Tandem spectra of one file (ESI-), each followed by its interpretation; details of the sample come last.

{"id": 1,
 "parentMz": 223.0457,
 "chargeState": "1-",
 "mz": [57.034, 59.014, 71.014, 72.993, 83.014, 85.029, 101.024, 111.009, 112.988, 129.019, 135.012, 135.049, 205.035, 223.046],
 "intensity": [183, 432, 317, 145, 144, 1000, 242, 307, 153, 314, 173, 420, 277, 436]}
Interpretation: C7H11O8-; most likely C7H12O8 as [M-H]-. No structure assigned. Likely class: Organooxygen compounds. (p = 0.99). CE 27.5.
Structure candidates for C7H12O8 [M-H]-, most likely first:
- 2,3,5-trihydroxy-4-methoxyhexanedioic acid, COC(C(O)C(=O)O)C(O)C(O)C(=O)O, p=12%
- 2,3,4-trihydroxy-5-methoxyhexanedioic acid, COC(C(=O)O)C(O)C(O)C(O)C(=O)O (in silico), p=3%
- not listed, p=85%
Peak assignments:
- m/z 57.034 C3H5O-
- m/z 59.014 C2H3O2-
- m/z 71.014 C3H3O2-
- m/z 72.993 C2HO3-
- m/z 83.014 C4H3O2-
- m/z 85.029 C4H5O2-
- m/z 101.024 C4H5O3-
- m/z 111.009 C5H3O3-
- m/z 112.988 C4HO4-
- m/z 129.019 C5H5O4- (loss of C2H6O4)
- m/z 205.035 C7H9O7- (loss of H2O)
- m/z 223.046 C7H11O8- precursor

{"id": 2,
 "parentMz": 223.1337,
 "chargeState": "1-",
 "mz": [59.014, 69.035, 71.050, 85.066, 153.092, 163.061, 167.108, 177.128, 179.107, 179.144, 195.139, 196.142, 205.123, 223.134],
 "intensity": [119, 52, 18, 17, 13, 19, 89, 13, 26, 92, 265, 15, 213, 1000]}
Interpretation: Ion formula C13H19O3-; adduct and structure open. Likely class: Fatty Acyls. (p = 1.00). CE 27.5.
Peak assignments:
- m/z 59.014 C2H3O2-
- m/z 69.035 C4H5O-
- m/z 71.050 C4H7O-
- m/z 85.066 C5H9O-
- m/z 153.092 C9H13O2- (loss of C4H6O)
- m/z 167.108 C10H15O2- (loss of C3H4O)
- m/z 177.128 C12H17O- (loss of CH2O2)
- m/z 179.107 C11H15O2- (loss of C2H4O)
- m/z 179.144 C12H19O- (loss of CO2)
- m/z 195.139 C12H19O2- (loss of CO)
- m/z 205.123 C13H17O2- (loss of H2O)
- m/z 223.134 C13H19O3- precursor

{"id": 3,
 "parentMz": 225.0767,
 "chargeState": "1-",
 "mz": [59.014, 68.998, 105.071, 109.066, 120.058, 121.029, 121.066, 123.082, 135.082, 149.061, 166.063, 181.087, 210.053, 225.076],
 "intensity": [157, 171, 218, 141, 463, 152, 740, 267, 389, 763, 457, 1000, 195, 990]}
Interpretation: C11H13O5-; most likely C11H14O5 as [M-H]-. No structure assigned. (p = 1.00). CE 27.5.
Peak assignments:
- m/z 59.014 C2H3O2-
- m/z 68.998 C3HO2-
- m/z 105.071 C8H9-
- m/z 109.066 C7H9O-
- m/z 120.058 C8H8O-•
- m/z 121.029 C7H5O2-
- m/z 121.066 C8H9O-
- m/z 123.082 C8H11O-
- m/z 135.082 C9H11O- (loss of C2H2O4)
- m/z 149.061 C9H9O2- (loss of C2H4O3)
- m/z 166.063 C9H10O3-•
- m/z 181.087 C10H13O3- (loss of CO2)
- m/z 210.053 C10H10O5-•
- m/z 225.076 C11H13O5- precursor

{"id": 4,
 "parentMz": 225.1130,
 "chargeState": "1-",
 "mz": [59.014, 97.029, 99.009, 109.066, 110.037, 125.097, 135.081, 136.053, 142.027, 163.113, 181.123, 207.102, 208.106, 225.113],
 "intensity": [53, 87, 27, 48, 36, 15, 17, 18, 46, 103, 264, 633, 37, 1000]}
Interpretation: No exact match. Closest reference: 5-(4-methyl-5-oxo-2H-furan-3-yl)pentanoic acid, CC1=C(CCCCC(=O)O)COC1=O ([M-H]- 197.0819), shifted by +28.0313 (+C2H4). (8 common, 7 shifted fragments) Formula C12H18O4, [M-H]-. The scaffold is a hypothesis. CE 27.5.
Peak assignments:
- m/z 59.014 C2H3O2-
- m/z 97.029 C5H5O2-
- m/z 109.066 C7H9O-
- m/z 125.097 C8H13O-
- m/z 135.081 C9H11O- (loss of C3H6O3)
- m/z 163.113 C11H15O- (loss of CH2O3)
- m/z 181.123 C11H17O2- (loss of CO2)
- m/z 207.102 C12H15O3- (loss of H2O)
- m/z 225.113 C12H17O4- precursor

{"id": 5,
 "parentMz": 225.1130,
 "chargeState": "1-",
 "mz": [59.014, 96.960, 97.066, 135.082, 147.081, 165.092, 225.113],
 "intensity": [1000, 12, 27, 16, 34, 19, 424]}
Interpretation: Ion formula C12H17O4-; adduct and structure open. (p = 1.00). CE 27.5.
Peak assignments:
- m/z 59.014 C2H3O2-
- m/z 225.113 C12H17O4- precursor

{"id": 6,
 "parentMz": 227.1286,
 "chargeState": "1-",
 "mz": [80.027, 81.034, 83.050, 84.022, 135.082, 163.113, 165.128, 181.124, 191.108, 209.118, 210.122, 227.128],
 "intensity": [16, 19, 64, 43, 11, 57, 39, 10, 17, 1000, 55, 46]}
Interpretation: C12H19O4-; most likely C12H20O4 as [M-H]-. No structure assigned. (p = 0.99). CE 27.5.
Peak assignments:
- m/z 83.050 C5H7O-
- m/z 163.113 C11H15O- (loss of CH2O2 + H2O)
- m/z 209.118 C12H17O3- (loss of H2O)
- m/z 227.128 C12H19O4- precursor

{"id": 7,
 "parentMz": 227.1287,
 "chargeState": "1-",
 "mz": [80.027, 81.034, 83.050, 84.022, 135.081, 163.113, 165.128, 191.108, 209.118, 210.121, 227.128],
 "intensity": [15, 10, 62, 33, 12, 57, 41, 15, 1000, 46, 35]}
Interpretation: C12H19O4-; most likely C12H20O4 as [M-H]-. No structure assigned. (p = 0.99). CE 27.5.
Peak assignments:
- m/z 83.050 C5H7O-
- m/z 163.113 C11H15O- (loss of CH2O2 + H2O)
- m/z 165.128 C11H17O- (loss of CH2O3)
- m/z 209.118 C12H17O3- (loss of H2O)
- m/z 227.128 C12H19O4- precursor

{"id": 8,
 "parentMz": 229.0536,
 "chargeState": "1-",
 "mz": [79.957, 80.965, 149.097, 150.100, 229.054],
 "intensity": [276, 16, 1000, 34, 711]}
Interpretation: C10H13O4S-; most likely C10H14O4S as [M-H]-. No structure assigned. Likely class: Organic sulfuric acids and derivatives. (p = 1.00). CE 27.5.
Structure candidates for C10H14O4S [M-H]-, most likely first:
- thymol sulfate, Cc1ccc(C(C)C)c(OS(=O)(=O)O)c1, p=10%
- (2-methyl-5-propan-2-ylphenyl) hydrogen sulfate, Cc1ccc(C(C)C)cc1OS(=O)(=O)O, p=9%
- not listed, p=81%
Peak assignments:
- m/z 149.097 C10H13O- (loss of SO3)
- m/z 229.054 C10H13O4S- precursor

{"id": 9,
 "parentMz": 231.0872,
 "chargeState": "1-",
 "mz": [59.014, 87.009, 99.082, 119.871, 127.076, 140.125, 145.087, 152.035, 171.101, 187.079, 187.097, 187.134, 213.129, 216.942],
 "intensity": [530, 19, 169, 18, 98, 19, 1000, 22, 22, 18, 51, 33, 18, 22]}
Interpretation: C10H15O6-; most likely C10H16O6 as [M-H]-. No structure assigned. (p = 0.81). CE 27.5.
Peak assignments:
- m/z 59.014 C2H3O2-
- m/z 99.082 C6H11O-
- m/z 127.076 C7H11O2-
- m/z 145.087 C7H13O3- (loss of C3H2O3)
- m/z 187.097 C9H15O4- (loss of CO2)

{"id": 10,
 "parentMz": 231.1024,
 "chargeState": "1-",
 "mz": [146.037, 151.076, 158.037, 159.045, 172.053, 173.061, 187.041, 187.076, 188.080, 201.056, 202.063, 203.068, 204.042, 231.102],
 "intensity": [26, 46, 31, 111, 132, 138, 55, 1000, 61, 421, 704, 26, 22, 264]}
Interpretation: C14H15O3-; most likely C14H16O3 as [M-H]-. No structure assigned. (p = 0.99). CE 27.5.
Peak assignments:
- m/z 151.076 C9H11O2- (loss of C5H4O)
- m/z 159.045 C10H7O2- (loss of C4H8O)
- m/z 172.053 C11H8O2-•
- m/z 173.061 C11H9O2- (loss of C3H6O)
- m/z 187.041 C11H7O3- (loss of C3H8)
- m/z 187.076 C12H11O2- (loss of C2H4O)
- m/z 201.056 C12H9O3- (loss of C2H6)
- m/z 202.063 C12H10O3-•
- m/z 231.102 C14H15O3- precursor

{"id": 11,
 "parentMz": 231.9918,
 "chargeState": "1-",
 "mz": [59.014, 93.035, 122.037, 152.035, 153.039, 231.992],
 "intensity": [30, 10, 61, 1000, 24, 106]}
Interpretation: C7H6NO6S-; most likely C7H7NO6S as [M-H]-. No structure assigned. Likely class: Organic sulfuric acids and derivatives. (p = 1.00). CE 27.5.
Structure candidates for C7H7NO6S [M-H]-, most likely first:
- Cc1ccc(OS(=O)(=O)O)c([N+](=O)[O-])c1 (in silico), p=9%
- Cc1ccc([N+](=O)[O-])c(OS(=O)(=O)O)c1 (in silico), p=3%
- not listed, p=88%
Peak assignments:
- m/z 152.035 C7H6NO3- (loss of SO3)
- m/z 231.992 C7H6NO6S- precursor

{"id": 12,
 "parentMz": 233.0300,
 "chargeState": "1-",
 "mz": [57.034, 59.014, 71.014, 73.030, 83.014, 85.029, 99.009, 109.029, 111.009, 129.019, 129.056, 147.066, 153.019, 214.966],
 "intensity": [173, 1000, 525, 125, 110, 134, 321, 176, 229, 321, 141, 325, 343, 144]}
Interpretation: C8H9O8-; most likely C8H10O8 as [M-H]-. No structure assigned. (p = 0.93). CE 27.5.
Peak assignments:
- m/z 57.034 C3H5O-
- m/z 59.014 C2H3O2-
- m/z 71.014 C3H3O2-
- m/z 73.030 C3H5O2-
- m/z 83.014 C4H3O2-
- m/z 85.029 C4H5O2-
- m/z 99.009 C4H3O3-
- m/z 109.029 C6H5O2-
- m/z 111.009 C5H3O3-
- m/z 129.019 C5H5O4-
- m/z 153.019 C7H5O4- (loss of CH4O4)

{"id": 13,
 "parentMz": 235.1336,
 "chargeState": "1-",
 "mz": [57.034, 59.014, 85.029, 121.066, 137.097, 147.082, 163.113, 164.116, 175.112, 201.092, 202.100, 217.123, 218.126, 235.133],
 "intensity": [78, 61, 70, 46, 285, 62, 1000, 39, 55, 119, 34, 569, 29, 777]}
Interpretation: C14H19O3-; most likely C14H20O3 as [M-H]-. No structure assigned. (p = 0.99). CE 27.5.
Peak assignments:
- m/z 57.034 C3H5O-
- m/z 59.014 C2H3O2-
- m/z 85.029 C4H5O2-
- m/z 121.066 C8H9O-
- m/z 137.097 C9H13O- (loss of C5H6O2)
- m/z 147.082 C10H11O- (loss of C4H8O2)
- m/z 163.113 C11H15O- (loss of C3H4O2)
- m/z 175.112 C12H15O- (loss of C2H4O2)
- m/z 201.092 C13H13O2- (loss of CH6O)
- m/z 217.123 C14H17O2- (loss of H2O)
- m/z 235.133 C14H19O3- precursor

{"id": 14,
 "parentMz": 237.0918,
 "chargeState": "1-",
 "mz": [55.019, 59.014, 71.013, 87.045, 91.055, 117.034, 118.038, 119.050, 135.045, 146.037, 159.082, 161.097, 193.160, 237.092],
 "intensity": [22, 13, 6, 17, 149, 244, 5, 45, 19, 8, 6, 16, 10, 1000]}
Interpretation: C16H13O2-; most likely C16H14O2 as [M-H]-. No structure assigned. (p = 0.99). CE 27.5.
Structure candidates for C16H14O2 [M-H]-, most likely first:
- O=C(Cc1ccccc1)C(O)=Cc1ccccc1 (in silico), p=17%
- O=C(C=C(O)Cc1ccccc1)c1ccccc1, p=4%
- not listed, p=79%
Peak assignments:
- m/z 55.019 C3H3O-
- m/z 59.014 C2H3O2-
- m/z 87.045 C4H7O2-
- m/z 91.055 C7H7-
- m/z 117.034 C8H5O-
- m/z 119.050 C8H7O-
- m/z 135.045 C8H7O2-
- m/z 237.092 C16H13O2- precursor

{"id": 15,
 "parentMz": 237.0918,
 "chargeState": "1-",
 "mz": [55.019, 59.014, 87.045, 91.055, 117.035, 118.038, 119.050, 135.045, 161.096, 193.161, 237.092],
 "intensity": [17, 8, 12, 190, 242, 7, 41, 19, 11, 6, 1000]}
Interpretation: C16H13O2-; most likely C16H14O2 as [M-H]-. No structure assigned. Likely class: Benzene and substituted derivatives. (p = 0.99). CE 27.5.
Structure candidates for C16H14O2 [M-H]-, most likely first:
- O=C(Cc1ccccc1)C(O)=Cc1ccccc1 (in silico), p=17%
- O=C(C=C(O)Cc1ccccc1)c1ccccc1, p=4%
- not listed, p=79%
Peak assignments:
- m/z 55.019 C3H3O-
- m/z 87.045 C4H7O2-
- m/z 91.055 C7H7-
- m/z 117.035 C8H5O-
- m/z 119.050 C8H7O-
- m/z 135.045 C8H7O2-
- m/z 237.092 C16H13O2- precursor

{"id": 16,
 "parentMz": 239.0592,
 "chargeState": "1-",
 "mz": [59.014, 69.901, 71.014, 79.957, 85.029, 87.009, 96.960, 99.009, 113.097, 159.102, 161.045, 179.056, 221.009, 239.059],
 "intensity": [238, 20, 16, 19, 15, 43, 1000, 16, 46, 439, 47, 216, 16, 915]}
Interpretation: C8H15O6S-; most likely C8H16O6S as [M-H]-. No structure assigned. (p = 0.96). CE 27.5.
Peak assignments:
- m/z 59.014 C2H3O2-
- m/z 87.009 C3H3O3-
- m/z 96.960 HO4S-
- m/z 113.097 C7H13O-
- m/z 159.102 C8H15O3- (loss of SO3)
- m/z 161.045 C6H9O5- (loss of C2H6OS)
- m/z 179.056 C6H11O6- (loss of C2H4S)
- m/z 239.059 C8H15O6S- precursor

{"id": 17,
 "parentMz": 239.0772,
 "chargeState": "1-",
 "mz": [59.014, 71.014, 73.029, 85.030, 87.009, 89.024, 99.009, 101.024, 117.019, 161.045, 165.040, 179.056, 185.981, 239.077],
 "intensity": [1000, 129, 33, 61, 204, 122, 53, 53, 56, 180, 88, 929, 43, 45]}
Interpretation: Ion formula C8H15O8-; adduct and structure open. Likely class: Organooxygen compounds. (p = 1.00). CE 27.5.
Peak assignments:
- m/z 59.014 C2H3O2-
- m/z 71.014 C3H3O2-
- m/z 85.030 C4H5O2-
- m/z 87.009 C3H3O3-
- m/z 89.024 C3H5O3-
- m/z 99.009 C4H3O3-
- m/z 101.024 C4H5O3-
- m/z 117.019 C4H5O4-
- m/z 161.045 C6H9O5- (loss of C2H6O3)
- m/z 165.040 C5H9O6- (loss of C3H6O2)
- m/z 179.056 C6H11O6- (loss of C2H4O2)
- m/z 239.077 C8H15O8- precursor

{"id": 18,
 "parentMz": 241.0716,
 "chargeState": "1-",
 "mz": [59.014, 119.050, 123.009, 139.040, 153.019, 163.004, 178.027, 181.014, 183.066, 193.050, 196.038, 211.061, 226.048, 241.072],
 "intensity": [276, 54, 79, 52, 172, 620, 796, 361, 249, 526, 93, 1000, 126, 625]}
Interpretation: C11H13O6-; most likely C11H14O6 as [M-H]-. No structure assigned. (p = 0.99). CE 27.5.
Structure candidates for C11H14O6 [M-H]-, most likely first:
- 2,3-dihydroxy-1-(4-hydroxy-3,5-dimethoxyphenyl)propan-1-one, COc1cc(C(=O)C(O)CO)cc(OC)c1O, p=41%
- not listed, p=59%
Peak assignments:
- m/z 59.014 C2H3O2-
- m/z 119.050 C8H7O-
- m/z 139.040 C7H7O3-
- m/z 153.019 C7H5O4- (loss of C4H8O2)
- m/z 178.027 C9H6O4-•
- m/z 181.014 C8H5O5- (loss of C3H8O)
- m/z 183.066 C9H11O4- (loss of C2H2O2)
- m/z 193.050 C10H9O4- (loss of CH4O2)
- m/z 211.061 C10H11O5- (loss of CH2O)
- m/z 226.048 C10H10O6-•
- m/z 241.072 C11H13O6- precursor

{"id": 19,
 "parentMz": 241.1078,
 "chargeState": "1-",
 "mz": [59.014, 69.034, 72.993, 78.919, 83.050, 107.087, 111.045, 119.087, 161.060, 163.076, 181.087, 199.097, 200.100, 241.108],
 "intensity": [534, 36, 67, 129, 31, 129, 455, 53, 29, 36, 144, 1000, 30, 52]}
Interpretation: Ion formula C12H17O5-; adduct and structure open. (p = 1.00). CE 27.5.
Peak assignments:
- m/z 59.014 C2H3O2-
- m/z 72.993 C2HO3-
- m/z 107.087 C8H11-
- m/z 111.045 C6H7O2-
- m/z 119.087 C9H11-
- m/z 181.087 C10H13O3- (loss of C2H4O2)
- m/z 199.097 C10H15O4- (loss of C2H2O)
- m/z 241.108 C12H17O5- precursor

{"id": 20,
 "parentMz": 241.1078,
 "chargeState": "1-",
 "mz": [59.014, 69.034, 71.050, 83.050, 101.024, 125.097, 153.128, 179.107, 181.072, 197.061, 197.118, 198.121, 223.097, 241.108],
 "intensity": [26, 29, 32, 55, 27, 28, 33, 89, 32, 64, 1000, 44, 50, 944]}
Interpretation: C12H17O5-; most likely C12H18O5 as [M-H]-. No structure assigned. (p = 0.97). CE 27.5.
Peak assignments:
- m/z 83.050 C5H7O-
- m/z 179.107 C11H15O2- (loss of CH2O3)
- m/z 197.118 C11H17O3- (loss of CO2)
- m/z 223.097 C12H15O4- (loss of H2O)
- m/z 241.108 C12H17O5- precursor

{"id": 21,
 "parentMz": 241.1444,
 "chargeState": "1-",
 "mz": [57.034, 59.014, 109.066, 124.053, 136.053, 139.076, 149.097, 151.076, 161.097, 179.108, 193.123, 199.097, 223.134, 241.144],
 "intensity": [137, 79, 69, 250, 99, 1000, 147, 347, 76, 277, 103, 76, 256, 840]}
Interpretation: C13H21O4-; most likely C13H22O4 as [M-H]-. No structure assigned. (p = 1.00). CE 27.5.
Peak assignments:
- m/z 57.034 C3H5O-
- m/z 59.014 C2H3O2-
- m/z 109.066 C7H9O-
- m/z 124.053 C7H8O2-•
- m/z 139.076 C8H11O2-
- m/z 149.097 C10H13O- (loss of C3H8O3)
- m/z 151.076 C9H11O2- (loss of C4H10O2)
- m/z 161.097 C11H13O- (loss of C2H8O3)
- m/z 179.108 C11H15O2- (loss of C2H6O2)
- m/z 193.123 C12H17O2- (loss of CH4O2)
- m/z 199.097 C10H15O4- (loss of C3H6)
- m/z 223.134 C13H19O3- (loss of H2O)
- m/z 241.144 C13H21O4- precursor

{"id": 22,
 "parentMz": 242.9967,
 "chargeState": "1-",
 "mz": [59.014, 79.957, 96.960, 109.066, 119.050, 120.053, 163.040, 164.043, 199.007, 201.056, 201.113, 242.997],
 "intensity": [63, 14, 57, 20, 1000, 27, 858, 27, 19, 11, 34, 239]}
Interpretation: C9H7O6S-; most likely C9H8O6S as [M-H]-. No structure assigned. (p = 0.97). CE 27.5.
Peak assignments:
- m/z 59.014 C2H3O2-
- m/z 96.960 HO4S-
- m/z 119.050 C8H7O-
- m/z 163.040 C9H7O3- (loss of SO3)
- m/z 242.997 C9H7O6S- precursor

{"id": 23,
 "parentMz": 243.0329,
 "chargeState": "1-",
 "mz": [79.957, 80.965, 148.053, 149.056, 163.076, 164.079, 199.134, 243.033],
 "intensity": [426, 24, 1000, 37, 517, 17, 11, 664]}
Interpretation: C10H11O5S-; most likely C10H12O5S as [M-H]-. No structure assigned. Likely class: Organic sulfuric acids and derivatives. (p = 0.99). CE 27.5.
Structure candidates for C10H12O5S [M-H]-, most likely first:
- eugenol sulfate, C=CCc1ccc(OS(=O)(=O)O)c(OC)c1, p=37%
- not listed, p=63%
Peak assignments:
- m/z 148.053 C9H8O2-•
- m/z 163.076 C10H11O2- (loss of SO3)
- m/z 243.033 C10H11O5S- precursor

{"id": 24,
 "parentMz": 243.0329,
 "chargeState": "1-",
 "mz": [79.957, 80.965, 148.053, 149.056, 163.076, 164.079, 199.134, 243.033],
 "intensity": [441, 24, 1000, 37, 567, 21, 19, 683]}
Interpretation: C10H11O5S-; most likely C10H12O5S as [M-H]-. No structure assigned. Likely class: Organic sulfuric acids and derivatives. (p = 0.99). CE 27.5.
Structure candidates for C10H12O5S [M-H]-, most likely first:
- eugenol sulfate, C=CCc1ccc(OS(=O)(=O)O)c(OC)c1, p=37%
- not listed, p=63%
Peak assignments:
- m/z 148.053 C9H8O2-•
- m/z 163.076 C10H11O2- (loss of SO3)
- m/z 243.033 C10H11O5S- precursor

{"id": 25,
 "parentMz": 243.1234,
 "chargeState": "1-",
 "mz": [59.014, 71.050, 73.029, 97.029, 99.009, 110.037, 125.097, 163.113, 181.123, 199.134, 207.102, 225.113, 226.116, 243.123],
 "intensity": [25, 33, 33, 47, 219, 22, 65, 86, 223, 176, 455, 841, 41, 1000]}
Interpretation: Level 2: 4-Oxododecanedioic acid | C12H20O5 | [M-H]- | O=C(O)CCCCCCCC(=O)CCC(=O)O In shorthand, FA 12:2;O3. CE 27.5.
Peak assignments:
- m/z 59.014 C2H3O2- acetate or sugar cross-ring ion
- m/z 71.050 C4H7O-
- m/z 97.029 C5H5O2-
- m/z 99.009 C4H3O3- (piece *C(=O)CCC(=O)O)
- m/z 125.097 C8H13O-
- m/z 163.113 C11H15O- (loss of CH4O4)
- m/z 181.123 C11H17O2- (loss of CH2O3)
- m/z 199.134 C11H19O3- (loss of CO2)
- m/z 207.102 C12H15O3- (loss of 2 H2O)
- m/z 225.113 C12H17O4- (loss of H2O)
- m/z 243.123 C12H19O5- precursor

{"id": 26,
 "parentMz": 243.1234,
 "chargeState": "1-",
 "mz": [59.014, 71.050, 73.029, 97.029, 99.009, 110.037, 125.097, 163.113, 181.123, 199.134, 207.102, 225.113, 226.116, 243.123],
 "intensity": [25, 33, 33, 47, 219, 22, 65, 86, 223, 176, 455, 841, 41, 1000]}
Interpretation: Neutral formula C12H20O5 ([M-H]-); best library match 4-Oxododecanedioic acid, SMILES O=C(O)CCCCCCCC(=O)CCC(=O)O. Belongs to Keto acids and derivatives. CE 27.5.
Peak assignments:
- m/z 59.014 C2H3O2- acetate or sugar cross-ring ion
- m/z 71.050 C4H7O-
- m/z 97.029 C5H5O2-
- m/z 99.009 C4H3O3- (piece *C(=O)CCC(=O)O)
- m/z 125.097 C8H13O-
- m/z 163.113 C11H15O- (loss of CH4O4)
- m/z 181.123 C11H17O2- (loss of CH2O3)
- m/z 199.134 C11H19O3- (loss of CO2)
- m/z 207.102 C12H15O3- (loss of 2 H2O)
- m/z 225.113 C12H17O4- (loss of H2O)
- m/z 243.123 C12H19O5- precursor

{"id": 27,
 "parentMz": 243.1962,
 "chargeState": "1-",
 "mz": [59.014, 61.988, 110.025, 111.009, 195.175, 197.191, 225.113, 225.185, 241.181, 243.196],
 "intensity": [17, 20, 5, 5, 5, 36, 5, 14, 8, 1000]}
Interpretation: Ion formula C14H27O3-; adduct and structure open. Likely class: Fatty Acyls. (p = 0.99). CE 27.5.
Peak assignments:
- m/z 59.014 C2H3O2-
- m/z 195.175 C13H23O- (loss of CH4O2)
- m/z 197.191 C13H25O- (loss of CH2O2)
- m/z 243.196 C14H27O3- precursor

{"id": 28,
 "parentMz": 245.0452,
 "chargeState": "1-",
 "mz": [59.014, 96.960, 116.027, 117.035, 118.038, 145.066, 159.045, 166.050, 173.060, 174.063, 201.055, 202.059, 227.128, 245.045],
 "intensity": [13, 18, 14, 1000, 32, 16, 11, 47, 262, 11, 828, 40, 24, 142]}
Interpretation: Ion formula C13H9O5-; adduct and structure open. (p = 1.00). CE 27.5.
Peak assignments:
- m/z 117.035 C8H5O-
- m/z 173.060 C11H9O2- (loss of C2O3)
- m/z 201.055 C12H9O3- (loss of CO2)
- m/z 245.045 C13H9O5- precursor

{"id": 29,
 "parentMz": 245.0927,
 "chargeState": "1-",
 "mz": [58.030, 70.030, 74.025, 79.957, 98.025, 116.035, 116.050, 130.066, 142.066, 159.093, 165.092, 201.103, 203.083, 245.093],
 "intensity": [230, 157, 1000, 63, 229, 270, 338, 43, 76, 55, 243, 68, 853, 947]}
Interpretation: Neutral formula C13H14N2O3 ([M-H]-); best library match N-Acetyltryptophan, SMILES CC(=O)NC(Cc1c[nH]c2ccccc12)C(=O)O. CE 27.5.
Peak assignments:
- m/z 58.030 C2H4NO-
- m/z 70.030 C3H4NO-
- m/z 74.025 C2H4NO2- glycinate
- m/z 98.025 C4H4NO2-
- m/z 116.035 C4H6NO3- (piece *C(NC(C)=O)C(=O)O)
- m/z 116.050 C8H6N- (piece *c1c[nH]c2ccccc12)
- m/z 130.066 C9H8N- (piece *Cc1c[nH]c2ccccc12)
- m/z 142.066 C10H8N-
- m/z 159.093 C10H11N2- (loss of C3H2O3)
- m/z 201.103 C12H13N2O- (loss of CO2)
- m/z 203.083 C11H11N2O2- (loss of C2H2O)
- m/z 245.093 C13H13N2O3- precursor

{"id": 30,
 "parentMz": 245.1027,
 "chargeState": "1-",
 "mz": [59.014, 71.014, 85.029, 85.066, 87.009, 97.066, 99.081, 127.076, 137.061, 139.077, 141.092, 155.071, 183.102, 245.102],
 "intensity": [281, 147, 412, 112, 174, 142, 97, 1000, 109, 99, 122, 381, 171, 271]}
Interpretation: C11H17O6-; most likely C11H18O6 as [M-H]-. No structure assigned. (p = 0.96). CE 27.5.
Peak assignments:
- m/z 59.014 C2H3O2-
- m/z 71.014 C3H3O2-
- m/z 85.029 C4H5O2-
- m/z 85.066 C5H9O-
- m/z 87.009 C3H3O3-
- m/z 97.066 C6H9O-
- m/z 99.081 C6H11O-
- m/z 127.076 C7H11O2-
- m/z 137.061 C8H9O2-
- m/z 139.077 C8H11O2-
- m/z 141.092 C8H13O2-
- m/z 155.071 C8H11O3- (loss of C3H6O3)
- m/z 183.102 C10H15O3- (loss of CH2O3)
- m/z 245.102 C11H17O6- precursor

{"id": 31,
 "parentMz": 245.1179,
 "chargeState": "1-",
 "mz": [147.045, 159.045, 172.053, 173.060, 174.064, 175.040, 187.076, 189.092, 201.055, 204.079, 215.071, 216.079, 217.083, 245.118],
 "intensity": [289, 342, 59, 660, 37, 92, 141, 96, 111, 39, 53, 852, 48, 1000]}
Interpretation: C15H17O3-; most likely C15H18O3 as [M-H]-. No structure assigned. (p = 0.98). CE 27.5.
Peak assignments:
- m/z 147.045 C9H7O2- (loss of C6H10O)
- m/z 159.045 C10H7O2- (loss of C5H10O)
- m/z 173.060 C11H9O2- (loss of C4H8O)
- m/z 175.040 C10H7O3- (loss of C5H10)
- m/z 187.076 C12H11O2- (loss of C3H6O)
- m/z 189.092 C12H13O2- (loss of C3H4O)
- m/z 201.055 C12H9O3- (loss of C3H8)
- m/z 216.079 C13H12O3-•
- m/z 245.118 C15H17O3- precursor

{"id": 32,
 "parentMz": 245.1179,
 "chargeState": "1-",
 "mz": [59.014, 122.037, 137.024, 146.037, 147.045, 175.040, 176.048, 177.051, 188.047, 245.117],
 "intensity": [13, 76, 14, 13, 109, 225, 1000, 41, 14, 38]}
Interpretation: C15H17O3-; most likely C15H18O3 as [M-H]-. No structure assigned. (p = 0.97). CE 27.5.
Structure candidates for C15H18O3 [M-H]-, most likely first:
- CC(C)=CCC1CC(O)c2cccc(O)c2C1=O (in silico), p=16%
- 6-(3-methylbut-2-enyl)-6-prop-1-enyl-1,3-benzodioxol-5-one, CC=CC1(CC=C(C)C)C=C2OCOC2=CC1=O, p=6%
- not listed, p=78%
Peak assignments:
- m/z 147.045 C9H7O2- (loss of C6H10O)
- m/z 175.040 C10H7O3- (loss of C5H10)
- m/z 176.048 C10H8O3-•
- m/z 245.117 C15H17O3- precursor

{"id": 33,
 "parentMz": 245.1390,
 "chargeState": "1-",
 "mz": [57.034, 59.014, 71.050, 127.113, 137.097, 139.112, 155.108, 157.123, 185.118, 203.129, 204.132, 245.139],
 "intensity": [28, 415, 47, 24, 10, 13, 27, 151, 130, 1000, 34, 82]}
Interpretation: Ion formula C12H21O5-; adduct and structure open. (p = 1.00). CE 27.5.
Peak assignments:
- m/z 59.014 C2H3O2-
- m/z 71.050 C4H7O-
- m/z 157.123 C9H17O2- (loss of C3H4O3)
- m/z 185.118 C10H17O3- (loss of C2H4O2)
- m/z 203.129 C10H19O4- (loss of C2H2O)
- m/z 245.139 C12H21O5- precursor

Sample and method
Study organism: Salix chienii
Instrument: Q Exactive
Data set: Reference metabolome of Salix chienii, several tissues, redundant spectra removed
